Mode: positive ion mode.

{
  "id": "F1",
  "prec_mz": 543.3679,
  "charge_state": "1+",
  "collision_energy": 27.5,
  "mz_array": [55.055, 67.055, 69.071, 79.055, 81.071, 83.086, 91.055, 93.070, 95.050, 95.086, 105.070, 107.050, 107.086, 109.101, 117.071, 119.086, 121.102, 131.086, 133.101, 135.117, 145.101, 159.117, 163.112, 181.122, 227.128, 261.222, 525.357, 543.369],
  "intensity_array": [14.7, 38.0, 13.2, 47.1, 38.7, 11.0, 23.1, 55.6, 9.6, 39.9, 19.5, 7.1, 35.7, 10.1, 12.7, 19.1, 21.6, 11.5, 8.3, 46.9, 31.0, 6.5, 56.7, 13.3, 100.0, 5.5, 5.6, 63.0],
  "label": ["C4H7+", "C5H7+", "C5H9+", "C6H7+", "C6H9+", "C6H11+", "C7H7+", "C7H9+", "C6H7O+", "C7H11+", "C8H9+", "C7H7O+", "C8H11+", "C8H13+", "C9H9+", "C9H11+", "C9H13+", "C10H11+", "C10H13+", "C10H15+", "C11H13+", "C12H15+", "C11H15O+", "C11H17O2+", "C12H19O4+", "C18H29O+", "", "C33H51O6+ (precursor)"]
}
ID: Composition C33H51O6+; not identified further. Estimated probability 0.94.

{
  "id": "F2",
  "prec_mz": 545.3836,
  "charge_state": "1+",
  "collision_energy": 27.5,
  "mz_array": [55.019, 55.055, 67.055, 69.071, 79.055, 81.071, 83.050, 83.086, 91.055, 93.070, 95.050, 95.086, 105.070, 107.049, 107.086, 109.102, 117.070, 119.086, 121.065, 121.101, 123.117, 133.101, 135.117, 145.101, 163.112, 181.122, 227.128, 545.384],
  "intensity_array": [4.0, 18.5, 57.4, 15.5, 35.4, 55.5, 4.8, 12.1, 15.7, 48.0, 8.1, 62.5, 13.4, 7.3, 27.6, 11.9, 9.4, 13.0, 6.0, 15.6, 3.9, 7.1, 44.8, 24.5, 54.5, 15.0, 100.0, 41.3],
  "label": ["C3H3O+", "C4H7+", "C5H7+", "C5H9+", "C6H7+", "C6H9+", "C5H7O+", "C6H11+", "C7H7+", "C7H9+", "C6H7O+", "C7H11+", "C8H9+", "C7H7O+", "C8H11+", "C8H13+", "C9H9+", "C9H11+", "C8H9O+", "C9H13+", "", "C10H13+", "C10H15+", "C11H13+", "C11H15O+", "C11H17O2+", "C12H19O4+", "C33H53O6+ (precursor)"]
}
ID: Composition C33H53O6+; not identified further. Estimated probability 0.99.

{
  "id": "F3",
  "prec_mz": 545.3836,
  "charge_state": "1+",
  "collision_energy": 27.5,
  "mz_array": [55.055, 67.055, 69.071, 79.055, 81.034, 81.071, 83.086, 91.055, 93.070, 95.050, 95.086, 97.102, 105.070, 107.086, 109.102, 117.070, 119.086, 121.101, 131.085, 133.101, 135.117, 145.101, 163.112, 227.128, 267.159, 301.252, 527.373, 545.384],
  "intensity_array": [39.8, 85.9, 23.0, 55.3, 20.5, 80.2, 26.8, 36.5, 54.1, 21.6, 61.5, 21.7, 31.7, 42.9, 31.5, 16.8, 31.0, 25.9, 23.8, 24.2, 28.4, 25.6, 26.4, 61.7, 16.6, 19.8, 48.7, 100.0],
  "label": ["C4H7+", "C5H7+", "C5H9+", "C6H7+", "C5H5O+", "C6H9+", "C6H11+", "C7H7+", "C7H9+", "C6H7O+", "C7H11+", "C7H13+", "C8H9+", "C8H11+", "C8H13+", "C9H9+", "C9H11+", "C9H13+", "C10H11+", "C10H13+", "C10H15+", "C11H13+", "C11H15O+", "C12H19O4+", "C15H23O4+", "", "C33H51O5+ loss of H2O", "C33H53O6+ (precursor)"]
}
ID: Composition C33H53O6+; not identified further. Estimated probability 0.94.

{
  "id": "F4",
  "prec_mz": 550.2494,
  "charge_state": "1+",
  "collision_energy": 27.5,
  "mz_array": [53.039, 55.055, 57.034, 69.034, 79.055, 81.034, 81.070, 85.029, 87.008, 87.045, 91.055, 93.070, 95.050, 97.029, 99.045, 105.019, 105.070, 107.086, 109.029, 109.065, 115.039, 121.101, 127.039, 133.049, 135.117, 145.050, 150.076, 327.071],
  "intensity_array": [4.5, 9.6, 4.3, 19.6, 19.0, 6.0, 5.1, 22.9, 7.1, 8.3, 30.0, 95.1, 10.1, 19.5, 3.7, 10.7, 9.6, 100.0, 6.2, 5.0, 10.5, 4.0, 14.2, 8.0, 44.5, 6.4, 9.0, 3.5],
  "label": ["C4H5+", "C4H7+", "C3H5O+", "C4H5O+", "C6H7+", "C5H5O+", "C6H9+", "C4H5O2+", "", "C4H7O2+", "C7H7+", "C7H9+", "C6H7O+", "C5H5O2+", "C5H7O2+", "", "C8H9+", "C8H11+", "C6H5O2+", "C7H9O+", "C5H7O3+", "", "C6H7O3+", "", "C10H15+", "C6H9O4+", "", ""]
}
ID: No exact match. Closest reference: a known compound, CC1(C)C2CC=C(COC3OC(COC4OCC(O)(CO)C4O)C(O)C(O)C3O)C1C2 ([M+NH4]+ 464.2490), shifted by +86.0004 (+C3H2O3). 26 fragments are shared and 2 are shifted. Formula C24H36O13, [M+NH4]+. Treat the relationship as a lead only. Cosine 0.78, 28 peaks.

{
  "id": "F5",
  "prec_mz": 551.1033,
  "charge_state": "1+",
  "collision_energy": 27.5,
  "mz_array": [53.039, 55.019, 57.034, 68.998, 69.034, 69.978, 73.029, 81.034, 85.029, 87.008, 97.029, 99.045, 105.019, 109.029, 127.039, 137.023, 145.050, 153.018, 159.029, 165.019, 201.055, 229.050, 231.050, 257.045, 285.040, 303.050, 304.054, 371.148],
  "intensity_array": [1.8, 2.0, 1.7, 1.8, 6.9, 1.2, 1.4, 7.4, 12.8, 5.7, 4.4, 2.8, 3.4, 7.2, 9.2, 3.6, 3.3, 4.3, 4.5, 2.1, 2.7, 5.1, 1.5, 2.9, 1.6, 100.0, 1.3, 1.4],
  "label": ["C4H5+", "C3H3O+", "C3H5O+", "C3HO2+", "C4H5O+", "", "C3H5O2+", "C5H5O+", "C4H5O2+", "C3H3O3+", "C5H5O2+", "C5H7O2+", "C3H5O4+", "C6H5O2+", "C6H7O3+", "C7H5O3+", "C6H9O4+", "C7H5O4+", "C6H7O5+", "C8H5O4+", "C12H9O3+", "C13H9O4+", "C9H11O7+", "C14H9O5+", "C15H9O6+", "C15H11O7+", "", ""]
}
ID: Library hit: Quercetin 3-O-malonylglucoside; C24H22O15; [M+H]+; O=C(O)CC(=O)OCC1OC(Oc2c(-c3ccc(O)c(O)c3)oc3cc(O)cc(O)c3c2=O)C(O)C(O)C1O. No standard was run, so an isomer is possible. Compound class: Flavonoids. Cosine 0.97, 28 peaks.

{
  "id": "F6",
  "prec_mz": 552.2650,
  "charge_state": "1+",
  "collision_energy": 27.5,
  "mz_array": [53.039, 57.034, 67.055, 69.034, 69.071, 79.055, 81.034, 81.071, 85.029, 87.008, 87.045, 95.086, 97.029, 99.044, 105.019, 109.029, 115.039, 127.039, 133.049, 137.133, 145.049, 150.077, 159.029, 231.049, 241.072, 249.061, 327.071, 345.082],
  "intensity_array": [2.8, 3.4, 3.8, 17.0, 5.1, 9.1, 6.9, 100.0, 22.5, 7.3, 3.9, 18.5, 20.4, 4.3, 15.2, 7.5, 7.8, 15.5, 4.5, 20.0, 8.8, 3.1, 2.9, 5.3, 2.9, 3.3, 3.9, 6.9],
  "label": ["", "", "", "C4H5O+", "C5H9+", "C6H7+", "C5H5O+", "C6H9+", "C4H5O2+", "C3H3O3+", "", "C7H11+", "C5H5O2+", "C5H7O2+", "C3H5O4+", "C6H5O2+", "C5H7O3+", "C6H7O3+", "C5H9O4+", "C10H17+", "C6H9O4+", "", "", "C9H11O7+", "", "", "", ""]
}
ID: Likely formula C24H38O13 ([M+NH4]+, ion C24H42NO13+). Likely class: Fatty Acyls. Estimated probability 0.98.

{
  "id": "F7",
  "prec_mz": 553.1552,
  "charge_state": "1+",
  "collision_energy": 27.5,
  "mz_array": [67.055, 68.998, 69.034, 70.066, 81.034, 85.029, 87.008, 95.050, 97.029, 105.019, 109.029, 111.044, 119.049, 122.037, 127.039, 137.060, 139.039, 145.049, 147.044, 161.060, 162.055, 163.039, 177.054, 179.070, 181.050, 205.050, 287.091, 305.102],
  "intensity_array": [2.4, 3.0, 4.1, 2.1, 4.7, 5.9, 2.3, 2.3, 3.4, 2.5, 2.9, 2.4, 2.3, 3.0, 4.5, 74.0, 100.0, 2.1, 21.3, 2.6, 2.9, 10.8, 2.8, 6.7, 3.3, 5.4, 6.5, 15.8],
  "label": ["", "", "C4H5O+", "", "C5H5O+", "C4H5O2+", "", "", "", "", "", "", "", "", "C6H7O3+", "C8H9O2+", "C7H7O3+", "", "C9H7O2+", "", "", "C9H7O3+", "", "C10H11O3+", "", "C11H9O4+", "", "C16H17O6+"]
}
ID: Likely formula C25H28O14 ([M+H]+, ion C25H29O14+). Estimated probability 1.00.

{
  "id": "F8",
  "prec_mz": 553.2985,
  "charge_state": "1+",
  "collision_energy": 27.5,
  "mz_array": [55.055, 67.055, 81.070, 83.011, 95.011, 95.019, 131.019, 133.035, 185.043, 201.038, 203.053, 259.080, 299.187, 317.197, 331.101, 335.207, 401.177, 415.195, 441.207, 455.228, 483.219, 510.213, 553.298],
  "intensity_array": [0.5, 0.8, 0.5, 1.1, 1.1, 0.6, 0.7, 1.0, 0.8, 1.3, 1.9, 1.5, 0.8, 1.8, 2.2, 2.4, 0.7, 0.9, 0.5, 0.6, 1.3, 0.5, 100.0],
  "label": ["C4H7+", "C5H7+", "C6H9+", "C2H4NaO2+", "C3H4NaO2+", "", "", "", "C6H10NaO5+", "C6H10NaO6+", "C6H12NaO6+", "C9H16NaO7+", "", "C16H29O6+", "C12H20NaO9+", "C16H31O7+", "", "C18H32NaO9+", "", "C23H35O9+ loss of C4H11NaO", "", "", "C27H46NaO10+ (precursor)"]
}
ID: Likely formula C27H46O10 ([M+Na]+, ion C27H46NaO10+). Estimated probability 0.94.

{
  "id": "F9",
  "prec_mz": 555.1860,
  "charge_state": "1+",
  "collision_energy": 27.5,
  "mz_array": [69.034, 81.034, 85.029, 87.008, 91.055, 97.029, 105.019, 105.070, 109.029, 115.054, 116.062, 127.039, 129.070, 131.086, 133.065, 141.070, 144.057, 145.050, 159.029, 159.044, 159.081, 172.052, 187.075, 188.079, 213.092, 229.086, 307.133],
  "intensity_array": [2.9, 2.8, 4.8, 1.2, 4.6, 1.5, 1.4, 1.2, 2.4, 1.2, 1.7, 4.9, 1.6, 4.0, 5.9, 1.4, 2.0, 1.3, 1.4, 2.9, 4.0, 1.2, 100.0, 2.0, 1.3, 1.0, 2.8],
  "label": ["", "", "C4H5O2+", "", "C7H7+", "", "", "", "", "", "", "C6H7O3+", "", "C10H11+", "C9H9O+", "", "", "", "", "", "C11H11O+", "", "C12H11O2+", "", "", "", ""]
}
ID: Ion formula probably C29H31O11+. Estimated probability 0.59.

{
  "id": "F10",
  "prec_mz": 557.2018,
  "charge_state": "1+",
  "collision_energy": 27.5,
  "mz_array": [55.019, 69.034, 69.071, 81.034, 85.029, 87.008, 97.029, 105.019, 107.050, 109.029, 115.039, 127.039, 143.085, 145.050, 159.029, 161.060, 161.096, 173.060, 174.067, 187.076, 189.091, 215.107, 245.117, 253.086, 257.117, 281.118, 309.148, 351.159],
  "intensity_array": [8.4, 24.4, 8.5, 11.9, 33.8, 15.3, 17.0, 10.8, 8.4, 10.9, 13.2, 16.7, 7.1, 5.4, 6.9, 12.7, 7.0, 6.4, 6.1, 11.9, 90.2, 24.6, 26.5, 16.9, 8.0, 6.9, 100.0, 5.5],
  "label": ["C3H3O+", "C4H5O+", "C5H9+", "C5H5O+", "C4H5O2+", "C3H3O3+", "C5H5O2+", "C3H5O4+", "C7H7O+", "C6H5O2+", "C5H7O3+", "C6H7O3+", "C11H11+", "C6H9O4+", "C6H7O5+", "C10H9O2+", "C11H13O+", "C11H9O2+", "", "C12H11O2+", "C12H13O2+", "C14H15O2+", "C15H17O3+", "C16H13O3+", "C16H17O3+", "C18H17O3+", "C20H21O3+", "C22H23O4+"]
}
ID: Likely formula C29H32O11 ([M+H]+, ion C29H33O11+). Estimated probability 0.91.

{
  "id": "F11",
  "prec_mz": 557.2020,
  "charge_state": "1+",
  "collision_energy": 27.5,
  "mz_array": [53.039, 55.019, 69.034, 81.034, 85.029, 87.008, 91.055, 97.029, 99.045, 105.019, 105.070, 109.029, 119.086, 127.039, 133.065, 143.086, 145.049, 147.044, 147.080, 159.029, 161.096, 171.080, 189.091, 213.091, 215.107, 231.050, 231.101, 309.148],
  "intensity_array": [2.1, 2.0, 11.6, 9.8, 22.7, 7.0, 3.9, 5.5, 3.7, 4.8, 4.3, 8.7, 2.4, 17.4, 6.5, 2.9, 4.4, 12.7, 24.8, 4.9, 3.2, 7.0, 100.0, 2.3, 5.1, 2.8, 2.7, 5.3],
  "label": ["", "", "C4H5O+", "C5H5O+", "C4H5O2+", "C3H3O3+", "", "C5H5O2+", "", "C3H5O4+", "C8H9+", "C6H5O2+", "", "C6H7O3+", "C9H9O+", "", "C6H9O4+", "C9H7O2+", "C10H11O+", "C6H7O5+", "", "C12H11O+", "C12H13O2+", "", "C14H15O2+", "", "", "C20H21O3+"]
}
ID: Likely formula C29H32O11 ([M+H]+, ion C29H33O11+). Estimated probability 0.96.

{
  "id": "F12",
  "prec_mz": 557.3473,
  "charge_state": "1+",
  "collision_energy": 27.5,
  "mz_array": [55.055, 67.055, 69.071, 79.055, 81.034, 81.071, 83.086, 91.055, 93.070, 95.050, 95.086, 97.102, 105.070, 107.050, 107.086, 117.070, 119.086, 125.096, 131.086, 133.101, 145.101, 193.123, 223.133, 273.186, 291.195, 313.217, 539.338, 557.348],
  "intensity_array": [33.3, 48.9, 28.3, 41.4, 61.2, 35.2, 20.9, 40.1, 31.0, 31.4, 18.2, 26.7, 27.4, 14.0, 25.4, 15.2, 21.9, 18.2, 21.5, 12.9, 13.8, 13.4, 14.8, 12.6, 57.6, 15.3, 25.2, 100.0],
  "label": ["C4H7+", "C5H7+", "C5H9+", "C6H7+", "C5H5O+", "C6H9+", "C6H11+", "C7H7+", "C7H9+", "C6H7O+", "C7H11+", "C7H13+", "C8H9+", "C7H7O+", "C8H11+", "C9H9+", "C9H11+", "C8H13O+", "C10H11+", "C10H13+", "C11H13+", "C12H17O2+", "C13H19O3+", "C18H25O2+", "C18H27O3+", "C21H29O2+", "C33H47O6+ loss of H2O", "C33H49O7+ (precursor)"]
}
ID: Composition C33H49O7+; not identified further. Estimated probability 0.93.

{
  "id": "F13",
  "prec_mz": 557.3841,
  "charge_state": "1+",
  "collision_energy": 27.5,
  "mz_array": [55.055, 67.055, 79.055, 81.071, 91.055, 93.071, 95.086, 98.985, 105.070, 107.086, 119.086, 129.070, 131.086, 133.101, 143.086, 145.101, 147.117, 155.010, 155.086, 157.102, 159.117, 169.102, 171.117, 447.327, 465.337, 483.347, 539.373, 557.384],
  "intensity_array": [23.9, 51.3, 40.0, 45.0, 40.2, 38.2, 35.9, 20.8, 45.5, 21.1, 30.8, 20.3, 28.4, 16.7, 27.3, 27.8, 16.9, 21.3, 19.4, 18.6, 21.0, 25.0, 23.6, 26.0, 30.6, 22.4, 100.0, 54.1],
  "label": ["C4H7+", "C5H7+", "C6H7+", "C6H9+", "C7H7+", "C7H9+", "C7H11+", "", "C8H9+", "C8H11+", "C9H11+", "C10H9+", "C10H11+", "C10H13+", "C11H11+", "C11H13+", "C11H15+", "", "C12H11+", "C12H13+", "C12H15+", "C13H13+", "C13H15+", "C31H43O2+", "C31H45O3+ loss of C3H8O3", "C31H47O4+ loss of C3H6O2", "C34H51O5+ loss of H2O", "C34H53O6+ (precursor)"]
}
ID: Composition C34H53O6+; not identified further. Estimated probability 1.00.

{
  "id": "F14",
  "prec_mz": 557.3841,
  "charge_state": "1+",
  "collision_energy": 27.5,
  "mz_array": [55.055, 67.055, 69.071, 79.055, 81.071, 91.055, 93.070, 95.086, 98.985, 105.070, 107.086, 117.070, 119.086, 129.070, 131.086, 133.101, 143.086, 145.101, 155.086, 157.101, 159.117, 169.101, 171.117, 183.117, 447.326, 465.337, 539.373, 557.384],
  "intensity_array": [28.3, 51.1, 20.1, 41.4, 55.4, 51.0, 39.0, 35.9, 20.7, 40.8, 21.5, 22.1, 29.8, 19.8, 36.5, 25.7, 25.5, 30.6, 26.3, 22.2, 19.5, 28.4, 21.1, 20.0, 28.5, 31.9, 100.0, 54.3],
  "label": ["C4H7+", "C5H7+", "C5H9+", "C6H7+", "C6H9+", "C7H7+", "C7H9+", "C7H11+", "", "C8H9+", "C8H11+", "C9H9+", "C9H11+", "C10H9+", "C10H11+", "C10H13+", "C11H11+", "C11H13+", "C12H11+", "C12H13+", "C12H15+", "C13H13+", "C13H15+", "C14H15+", "C31H43O2+", "C31H45O3+ loss of C3H8O3", "C34H51O5+ loss of H2O", "C34H53O6+ (precursor)"]
}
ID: Composition C34H53O6+; not identified further. Estimated probability 1.00.

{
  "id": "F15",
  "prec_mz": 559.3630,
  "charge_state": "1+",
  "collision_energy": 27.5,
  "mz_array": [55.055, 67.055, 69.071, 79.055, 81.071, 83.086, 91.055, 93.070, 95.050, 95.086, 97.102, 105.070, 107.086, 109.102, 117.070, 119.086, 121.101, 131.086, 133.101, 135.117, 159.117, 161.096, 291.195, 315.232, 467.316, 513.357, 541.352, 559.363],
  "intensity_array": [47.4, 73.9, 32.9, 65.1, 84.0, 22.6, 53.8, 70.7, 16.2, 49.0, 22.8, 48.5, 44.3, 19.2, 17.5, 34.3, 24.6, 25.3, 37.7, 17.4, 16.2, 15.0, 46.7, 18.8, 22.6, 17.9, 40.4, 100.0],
  "label": ["C4H7+", "C5H7+", "C5H9+", "C6H7+", "C6H9+", "C6H11+", "C7H7+", "C7H9+", "C6H7O+", "C7H11+", "C7H13+", "C8H9+", "C8H11+", "C8H13+", "C9H9+", "C9H11+", "C9H13+", "C10H11+", "C10H13+", "C10H15+", "C12H15+", "C11H13O+", "C18H27O3+", "C21H31O2+", "C30H43O4+ loss of C3H8O3", "", "", "C33H51O7+ (precursor)"]
}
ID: Composition C33H51O7+; not identified further. Estimated probability 0.95.

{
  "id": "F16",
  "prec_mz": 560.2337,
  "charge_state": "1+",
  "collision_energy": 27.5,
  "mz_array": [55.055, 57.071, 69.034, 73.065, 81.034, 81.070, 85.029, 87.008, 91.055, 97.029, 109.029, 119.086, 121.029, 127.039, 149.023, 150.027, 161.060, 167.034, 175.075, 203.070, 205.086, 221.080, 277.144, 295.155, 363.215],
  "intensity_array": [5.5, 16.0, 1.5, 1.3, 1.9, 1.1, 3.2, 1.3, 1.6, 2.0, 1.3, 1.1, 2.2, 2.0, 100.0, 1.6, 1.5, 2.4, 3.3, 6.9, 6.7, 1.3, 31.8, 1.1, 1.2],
  "label": ["C4H7+", "C4H9+", "", "", "", "", "", "", "", "", "", "", "", "", "C8H5O3+", "", "", "", "", "C12H11O3+", "C12H13O3+", "", "C16H21O4+", "", ""]
}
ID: Likely formula C25H34O13 ([M+NH4]+, ion C25H38NO13+). Estimated probability 0.98.

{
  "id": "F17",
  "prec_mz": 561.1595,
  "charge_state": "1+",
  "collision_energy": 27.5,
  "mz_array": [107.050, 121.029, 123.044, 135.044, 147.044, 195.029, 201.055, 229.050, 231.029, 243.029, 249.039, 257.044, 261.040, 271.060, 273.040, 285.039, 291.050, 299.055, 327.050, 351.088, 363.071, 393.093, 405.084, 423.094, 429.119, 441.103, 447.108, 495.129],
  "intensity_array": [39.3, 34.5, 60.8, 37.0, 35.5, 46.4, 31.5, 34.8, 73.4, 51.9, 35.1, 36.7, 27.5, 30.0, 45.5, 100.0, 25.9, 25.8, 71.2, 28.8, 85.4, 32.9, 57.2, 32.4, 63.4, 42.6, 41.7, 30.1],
  "label": ["C7H7O+", "C7H5O2+", "C7H7O2+", "C8H7O2+", "C9H7O2+", "C9H7O5+", "C12H9O3+", "C13H9O4+", "C12H7O5+", "C13H7O5+", "C12H9O6+", "C14H9O5+", "C13H9O6+", "C15H11O5+", "C14H9O6+", "C15H9O6+", "C14H11O7+", "C16H11O6+", "C17H11O7+", "C20H15O6+", "C17H15O9+", "", "", "C19H19O11+", "C22H21O9+", "C19H21O12+", "C25H19O8+", "C26H23O10+ loss of CH6O3"]
}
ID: Composition C27H29O13+; not identified further. Estimated probability 0.99.

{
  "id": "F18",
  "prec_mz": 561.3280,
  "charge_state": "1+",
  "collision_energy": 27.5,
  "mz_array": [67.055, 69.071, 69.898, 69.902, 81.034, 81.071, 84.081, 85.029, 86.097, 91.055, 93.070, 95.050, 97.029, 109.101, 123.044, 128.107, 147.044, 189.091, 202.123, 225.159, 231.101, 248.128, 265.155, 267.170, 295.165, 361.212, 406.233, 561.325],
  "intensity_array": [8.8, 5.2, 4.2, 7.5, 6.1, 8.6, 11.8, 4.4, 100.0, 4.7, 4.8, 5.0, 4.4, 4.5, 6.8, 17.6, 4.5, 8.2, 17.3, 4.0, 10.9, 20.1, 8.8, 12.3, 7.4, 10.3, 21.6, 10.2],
  "label": ["C5H7+", "C5H9+", "", "", "C5H5O+", "C6H9+", "C5H10N+", "C4H5O2+", "C5H12N+", "C7H7+", "C7H9+", "C6H7O+", "C5H5O2+", "C8H13+", "C7H7O2+", "C7H14NO+", "C9H7O2+", "C12H13O2+", "C13H16NO+", "C12H21N2O2+", "C14H15O3+", "C14H18NO3+", "C14H21N2O3+", "C14H23N2O3+", "C15H23N2O4+", "", "", "C29H45N4O7+ (precursor)"]
}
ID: Likely formula C29H44N4O7 ([M+H]+, ion C29H45N4O7+). Likely class: Carboxylic acids and derivatives. Estimated probability 0.93.

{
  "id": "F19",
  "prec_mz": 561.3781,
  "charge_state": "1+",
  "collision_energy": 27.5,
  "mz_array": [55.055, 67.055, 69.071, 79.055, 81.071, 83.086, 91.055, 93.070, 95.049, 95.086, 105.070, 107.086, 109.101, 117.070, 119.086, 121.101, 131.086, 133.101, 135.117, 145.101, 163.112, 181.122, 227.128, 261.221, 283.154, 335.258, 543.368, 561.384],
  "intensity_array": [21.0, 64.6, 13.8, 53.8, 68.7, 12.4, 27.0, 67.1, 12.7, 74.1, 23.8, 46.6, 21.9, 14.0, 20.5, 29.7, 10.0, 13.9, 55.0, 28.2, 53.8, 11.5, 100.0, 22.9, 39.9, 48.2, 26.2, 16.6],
  "label": ["C4H7+", "C5H7+", "C5H9+", "C6H7+", "C6H9+", "C6H11+", "C7H7+", "C7H9+", "C6H7O+", "C7H11+", "C8H9+", "C8H11+", "C8H13+", "C9H9+", "C9H11+", "C9H13+", "C10H11+", "C10H13+", "C10H15+", "C11H13+", "C11H15O+", "C11H17O2+", "C12H19O4+", "C18H29O+", "C15H23O5+", "C21H35O3+", "C33H51O6+ loss of H2O", "C33H53O7+ (precursor)"]
}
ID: Composition C33H53O7+; not identified further. Estimated probability 0.96.

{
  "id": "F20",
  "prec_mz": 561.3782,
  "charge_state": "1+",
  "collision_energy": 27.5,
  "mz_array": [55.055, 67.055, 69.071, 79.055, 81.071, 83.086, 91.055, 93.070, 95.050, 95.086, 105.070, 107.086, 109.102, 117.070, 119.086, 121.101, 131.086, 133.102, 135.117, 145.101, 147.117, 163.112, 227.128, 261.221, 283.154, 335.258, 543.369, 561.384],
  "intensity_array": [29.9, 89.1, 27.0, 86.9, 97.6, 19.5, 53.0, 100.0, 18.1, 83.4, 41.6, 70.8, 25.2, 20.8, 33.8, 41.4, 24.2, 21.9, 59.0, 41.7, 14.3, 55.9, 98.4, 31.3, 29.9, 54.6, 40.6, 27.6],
  "label": ["C4H7+", "C5H7+", "C5H9+", "C6H7+", "C6H9+", "C6H11+", "C7H7+", "C7H9+", "C6H7O+", "C7H11+", "C8H9+", "C8H11+", "C8H13+", "C9H9+", "C9H11+", "C9H13+", "C10H11+", "C10H13+", "C10H15+", "C11H13+", "C11H15+", "C11H15O+", "C12H19O4+", "C18H29O+", "", "C21H35O3+", "C33H51O6+ loss of H2O", "C33H53O7+ (precursor)"]
}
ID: Composition C33H53O7+; not identified further. Estimated probability 0.96.

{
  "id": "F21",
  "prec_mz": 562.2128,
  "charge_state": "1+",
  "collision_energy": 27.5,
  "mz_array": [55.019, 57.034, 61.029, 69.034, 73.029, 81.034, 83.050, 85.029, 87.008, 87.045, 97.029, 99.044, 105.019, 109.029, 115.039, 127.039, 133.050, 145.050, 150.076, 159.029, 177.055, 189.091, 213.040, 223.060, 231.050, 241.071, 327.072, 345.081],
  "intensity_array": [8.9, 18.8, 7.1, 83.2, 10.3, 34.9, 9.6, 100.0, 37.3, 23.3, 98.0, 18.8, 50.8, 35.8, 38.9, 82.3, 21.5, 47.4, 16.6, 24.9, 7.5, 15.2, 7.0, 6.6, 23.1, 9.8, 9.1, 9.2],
  "label": ["C3H3O+", "C3H5O+", "C2H5O2+", "C4H5O+", "C3H5O2+", "C5H5O+", "C5H7O+", "C4H5O2+", "C3H3O3+", "C4H7O2+", "C5H5O2+", "C5H7O2+", "C3H5O4+", "C6H5O2+", "C5H7O3+", "C6H7O3+", "C5H9O4+", "C6H9O4+", "C5H12NO4+", "C6H7O5+", "C10H9O3+", "C12H13O2+", "C9H9O6+", "C11H11O5+", "C9H11O7+", "C11H13O6+", "C14H15O9+", ""]
}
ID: Likely formula C24H32O14 ([M+NH4]+, ion C24H36NO14+). Estimated probability 0.99.

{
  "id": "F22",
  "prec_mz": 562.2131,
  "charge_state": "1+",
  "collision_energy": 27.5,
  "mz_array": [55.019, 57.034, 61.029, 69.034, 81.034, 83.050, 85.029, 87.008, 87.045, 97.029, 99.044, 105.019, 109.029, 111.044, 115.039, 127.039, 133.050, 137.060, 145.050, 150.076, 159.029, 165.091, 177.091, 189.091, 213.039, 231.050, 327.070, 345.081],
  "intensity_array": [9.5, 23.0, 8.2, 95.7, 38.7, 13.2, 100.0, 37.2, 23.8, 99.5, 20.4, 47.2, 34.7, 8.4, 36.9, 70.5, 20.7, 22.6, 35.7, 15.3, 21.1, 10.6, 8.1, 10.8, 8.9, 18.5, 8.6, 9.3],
  "label": ["C3H3O+", "C3H5O+", "C2H5O2+", "C4H5O+", "C5H5O+", "C5H7O+", "C4H5O2+", "C3H3O3+", "C4H7O2+", "C5H5O2+", "C5H7O2+", "C3H5O4+", "C6H5O2+", "C6H7O2+", "C5H7O3+", "C6H7O3+", "C5H9O4+", "C8H9O2+", "C6H9O4+", "C5H12NO4+", "C6H7O5+", "C10H13O2+", "C11H13O2+", "C12H13O2+", "C9H9O6+", "C9H11O7+", "", ""]
}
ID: Likely formula C24H32O14 ([M+NH4]+, ion C24H36NO14+). Estimated probability 0.99.

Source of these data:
Organism listed for the study: Artocarpus heterophyllus
Acquired on: Q Exactive
Data set: Reference metabolome of Artocarpus heterophyllus, several tissues, redundant spectra removed
